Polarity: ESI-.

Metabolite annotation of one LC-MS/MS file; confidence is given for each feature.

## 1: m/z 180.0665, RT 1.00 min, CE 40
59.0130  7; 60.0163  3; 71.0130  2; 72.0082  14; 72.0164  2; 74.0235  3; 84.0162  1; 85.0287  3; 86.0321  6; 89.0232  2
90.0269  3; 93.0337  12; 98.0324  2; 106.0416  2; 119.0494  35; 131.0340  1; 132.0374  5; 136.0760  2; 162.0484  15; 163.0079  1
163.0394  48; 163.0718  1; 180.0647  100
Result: Assigned ions: 163.0394 C9H7O3-, 119.0494 C8H7O-, 72.0082 C2H2NO2-. Ion formula C9H10NO3-; adduct and structure open. Class: Carboxylic acids and derivatives. Estimated probability 1.00.

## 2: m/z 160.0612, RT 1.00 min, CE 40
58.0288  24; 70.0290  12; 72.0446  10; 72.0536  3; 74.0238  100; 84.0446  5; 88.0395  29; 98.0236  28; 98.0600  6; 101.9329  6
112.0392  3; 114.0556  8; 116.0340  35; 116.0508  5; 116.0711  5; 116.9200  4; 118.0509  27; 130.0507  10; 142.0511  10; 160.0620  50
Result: Marker ions: 74.0238 glycinate. Level 3: C6H11NO4 | [M-H]- | CC(O)=NC(C(=O)O)C(C)O or isomer

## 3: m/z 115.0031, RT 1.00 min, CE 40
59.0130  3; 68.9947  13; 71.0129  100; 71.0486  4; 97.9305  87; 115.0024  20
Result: Ion formula C4H3O4-; adduct and structure open. May be an in-source fragment. Estimated probability 0.99.

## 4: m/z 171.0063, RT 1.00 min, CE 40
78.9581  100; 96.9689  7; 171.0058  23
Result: Fragment formulas: 96.9689 H2O4P-, 78.9581 O3P-. Likely formula C3H9O6P ([M-H]-, ion C3H8O6P-). Estimated probability 1.00.
Candidates for C3H9O6P [M-H]-, with the chance of each: 0.17 Glycerol 3-phosphate, O=P(O)(O)OCC(O)CO; 0.17 Glycerol 2-phosphate, O=P(O)(O)OC(CO)CO; 0.66 something else

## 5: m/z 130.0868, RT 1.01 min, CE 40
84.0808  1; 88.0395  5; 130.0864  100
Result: Fragments: 88.0395 C3H6NO2-, 84.0808 C5H10N-. Ion formula C6H12NO2-; adduct and structure open. Estimated probability 1.00.

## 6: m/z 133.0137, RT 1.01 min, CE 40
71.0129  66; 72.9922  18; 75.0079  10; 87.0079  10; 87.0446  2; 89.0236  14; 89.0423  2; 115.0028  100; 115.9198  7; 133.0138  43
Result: Neutral losses: H2O (water) to 115.0028, CO2 (carbon dioxide) to 89.0236, C2H4O2 (acetic acid) to 72.9922. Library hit: Malic acid; C4H6O5; [M-H]-; C(=O)(O)C(O)CC(=O)O.

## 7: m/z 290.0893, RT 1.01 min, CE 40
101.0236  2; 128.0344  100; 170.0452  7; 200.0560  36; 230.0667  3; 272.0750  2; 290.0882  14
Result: Fragments: 200.0560 C8H10NO5-, 170.0452 C7H8NO4-, 128.0344 C5H6NO3-. Likely formula C11H17NO8 ([M-H]-, ion C11H16NO8-). Class: Carboxylic acids and derivatives. Estimated probability 0.99.
Candidates for C11H17NO8 [M-H]-, with the chance of each: 0.30 N-Fructosyl pyroglutamate, O=C(O)C1CCC(=O)N1CC1(O)OC(CO)C(O)C1O; 0.17 O=C(O)C1CCC(=O)N1CC1(O)OCC(O)C(O)C1O; 0.05 O=C(CN1C(=O)CCC1C(=O)O)C(O)C(O)C(O)CO; 0.48 something else

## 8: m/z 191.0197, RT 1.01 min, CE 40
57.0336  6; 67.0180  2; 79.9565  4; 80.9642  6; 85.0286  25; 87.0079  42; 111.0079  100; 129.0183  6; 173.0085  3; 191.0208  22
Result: Assigned ions: 111.0079 C5H3O3-, 87.0079 C3H3O3-. [M-H]-, C6H8O7, O=C(O)CC(O)(CC(=O)O)C(=O)O, Citric acid [level 2]

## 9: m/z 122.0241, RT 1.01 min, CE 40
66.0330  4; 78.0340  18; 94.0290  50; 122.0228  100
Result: Likely formula C6H5NO2 ([M-H]-, ion C6H4NO2-). Estimated probability 0.99.
Candidates for C6H5NO2 [M-H]-, with the chance of each: 0.24 Isonicotinic acid, O=C(O)c1ccncc1; 0.10 nicotinic acid, O=C(O)c1cccnc1; 0.10 1,4-dihydrofuro[3,4-b]pyrrol-6-one, O=C1OCc2cc[nH]c21; 0.06 2-hydroxy-4-iminocyclohexa-2,5-dien-1-one, N=C1C=CC(=O)C(O)=C1; 0.05 1H-pyrrole-2,5-dicarbaldehyde, O=Cc1ccc(C=O)[nH]1; 0.45 something else

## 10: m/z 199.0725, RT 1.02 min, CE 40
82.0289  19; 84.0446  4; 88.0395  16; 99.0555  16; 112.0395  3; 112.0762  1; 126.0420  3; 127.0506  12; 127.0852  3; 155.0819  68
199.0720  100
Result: Peaks explained: 155.0819 C7H11N2O2-, 99.0555 C4H7N2O-, 88.0395 C3H6NO2-, 82.0289 C4H4NO-. Ion formula C8H11N2O4-; adduct and structure open. Estimated probability 1.00.

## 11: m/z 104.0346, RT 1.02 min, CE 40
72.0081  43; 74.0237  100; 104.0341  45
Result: Assigned ions: 74.0237 C2H4NO2-, 72.0081 C2H2NO2-. Likely formula C3H7NO3 ([M-H]-, ion C3H6NO3-). Estimated probability 0.91.
Candidates for C3H7NO3 [M-H]-, with the chance of each: 0.34 SERINE, NC(CO)C(=O)O; 0.13 2,3-dihydroxypropanamide, NC(=O)C(O)CO; 0.53 something else

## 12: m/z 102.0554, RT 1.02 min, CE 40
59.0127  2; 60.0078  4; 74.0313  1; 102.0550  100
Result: Main product ions: 60.0078 CH2NO2-, 59.0127 C2H3O2-. Likely formula C4H9NO2 ([M-H]-, ion C4H8NO2-). Estimated probability 0.94.
Candidates for C4H9NO2 [M-H]-, with the chance of each: 0.13 isopropylcarbamic acid, CC(C)NC(=O)O; 0.07 propylcarbamic acid, CCCNC(=O)O; 0.04 1-nitrobutane, CCCC[N+](=O)[O-]; 0.76 something else

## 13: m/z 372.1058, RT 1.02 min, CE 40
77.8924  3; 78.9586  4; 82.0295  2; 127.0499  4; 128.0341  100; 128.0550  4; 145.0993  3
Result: No confident match or formula.

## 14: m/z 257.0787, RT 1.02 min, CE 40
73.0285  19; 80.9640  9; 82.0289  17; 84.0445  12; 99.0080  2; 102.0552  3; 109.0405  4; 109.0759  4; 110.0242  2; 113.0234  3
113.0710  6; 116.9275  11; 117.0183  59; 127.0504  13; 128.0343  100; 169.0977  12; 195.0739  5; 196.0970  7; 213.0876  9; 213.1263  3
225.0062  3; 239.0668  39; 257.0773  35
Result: Fragment formulas: 239.0668 C10H11N2O5-, 128.0343 C5H6NO3-, 127.0504 C5H7N2O2-, 117.0183 C4H5O4-, 82.0289 C4H4NO-, 73.0285 C3H5O2-. Ion formula C10H13N2O6-; adduct and structure open. Estimated probability 1.00.

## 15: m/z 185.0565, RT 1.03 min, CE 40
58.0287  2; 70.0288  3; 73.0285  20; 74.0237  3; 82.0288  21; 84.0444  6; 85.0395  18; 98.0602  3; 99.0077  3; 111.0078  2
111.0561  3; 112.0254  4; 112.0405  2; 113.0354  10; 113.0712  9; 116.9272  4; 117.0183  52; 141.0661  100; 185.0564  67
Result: Fragments: 141.0661 C6H9N2O2-, 117.0183 C4H5O4-, 113.0354 C4H5N2O2-, 85.0395 C3H5N2O-, 82.0288 C4H4NO-, 73.0285 C3H5O2-. Likely formula C7H10N2O4 ([M-H]-, ion C7H9N2O4-). Estimated probability 0.99.
Candidates for C7H10N2O4 [M-H]-, with the chance of each: 0.19 Pyroglutamylglycine, O=C(O)CNC(=O)C1CCC(O)=N1; 0.05 O=C(O)CCC1NC(=O)CNC1=O; 0.76 something else

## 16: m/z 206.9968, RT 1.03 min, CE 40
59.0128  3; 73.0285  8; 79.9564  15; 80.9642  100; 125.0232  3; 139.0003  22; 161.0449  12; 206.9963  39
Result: Fragment formulas: 80.9642 HO3S-, 73.0285 C3H5O2-. Likely formula C6H8O6S ([M-H]-, ion C6H7O6S-). Estimated probability 0.96.
Candidates for C6H8O6S [M-H]-, with the chance of each: 0.31 hydroxy-[5-(hydroxymethyl)furan-2-yl]methanesulfonic acid, O=S(=O)(O)C(O)c1ccc(CO)o1; 0.05 2-(2,5-dioxooxolan-3-yl)ethanesulfonic acid, O=C1CC(CCS(=O)(=O)O)C(=O)O1; 0.05 (4-methyl-2,5-dioxooxolan-3-yl)methanesulfonic acid, CC1C(=O)OC(=O)C1CS(=O)(=O)O; 0.03 4.5-Dimethyl-3-hydroxy-2,5-dihydrofuran-2-one sulfate, CC1=C(OS(=O)(=O)O)C(=O)OC1C; 0.56 something else

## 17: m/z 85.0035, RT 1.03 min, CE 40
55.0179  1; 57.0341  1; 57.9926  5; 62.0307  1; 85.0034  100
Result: Likely formula C2H2N2O2 ([M-H]-, ion C2HN2O2-). Estimated probability 0.98.
Candidates for C2H2N2O2 [M-H]-, with the chance of each: 0.15 1-cyano-N-hydroxyformamide, N#CC(=O)NO; 0.06 1,2,4-oxadiazol-3-one, O=c1nco[nH]1; 0.03 1,2,5-oxadiazol-3-one, Oc1cnon1 (in silico); 0.76 something else

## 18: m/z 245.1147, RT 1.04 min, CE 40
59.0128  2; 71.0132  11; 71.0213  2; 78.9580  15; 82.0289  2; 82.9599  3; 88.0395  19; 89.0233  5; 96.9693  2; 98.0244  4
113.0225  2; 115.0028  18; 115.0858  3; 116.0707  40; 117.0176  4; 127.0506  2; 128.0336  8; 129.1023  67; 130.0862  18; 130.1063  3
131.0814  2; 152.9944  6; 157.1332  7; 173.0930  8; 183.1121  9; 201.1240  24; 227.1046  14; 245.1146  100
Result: Unknown.

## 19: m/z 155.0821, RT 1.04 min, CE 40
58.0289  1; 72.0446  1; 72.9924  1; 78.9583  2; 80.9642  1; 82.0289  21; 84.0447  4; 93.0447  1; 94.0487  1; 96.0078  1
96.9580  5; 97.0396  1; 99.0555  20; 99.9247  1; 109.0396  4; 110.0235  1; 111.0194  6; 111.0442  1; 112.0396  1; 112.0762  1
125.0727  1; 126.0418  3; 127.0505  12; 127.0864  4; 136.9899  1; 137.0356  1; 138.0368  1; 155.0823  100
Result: Peaks explained: 99.0555 C4H7N2O-, 82.0289 C4H4NO-. Ion formula C7H11N2O2-; adduct and structure open. May be an in-source fragment. Estimated probability 1.00.

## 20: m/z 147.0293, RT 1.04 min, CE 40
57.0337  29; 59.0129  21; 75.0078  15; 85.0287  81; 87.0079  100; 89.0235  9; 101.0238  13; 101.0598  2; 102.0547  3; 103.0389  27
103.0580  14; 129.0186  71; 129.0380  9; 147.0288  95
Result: Neutral losses: H2O (water) to 129.0186, C2H4O2 (acetic acid) to 87.0079. Neutral formula C5H8O5 ([M-H]-); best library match Citramalic acid, SMILES CC(O)(CC(=O)O)C(=O)O. Could also be 3-Hydroxyglutaric acid (O=C(O)CC(O)CC(=O)O).

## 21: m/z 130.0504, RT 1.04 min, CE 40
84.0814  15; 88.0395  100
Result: Ion formula C5H8NO3-; adduct and structure open. May be an in-source fragment. Estimated probability 0.99.

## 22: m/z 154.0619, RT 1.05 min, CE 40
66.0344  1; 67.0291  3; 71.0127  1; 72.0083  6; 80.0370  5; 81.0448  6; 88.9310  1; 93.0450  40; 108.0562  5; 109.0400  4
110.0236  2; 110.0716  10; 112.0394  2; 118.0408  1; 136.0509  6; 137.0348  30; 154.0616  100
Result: Assigned ions: 137.0348 C6H5N2O2-, 110.0716 C5H8N3-, 93.0450 C5H5N2-. [M-H]-, C6H9N3O2, c1nc(CC(N)C(=O)O)c[nH]1, histidine [level 2] No standard was run, so an isomer is possible.
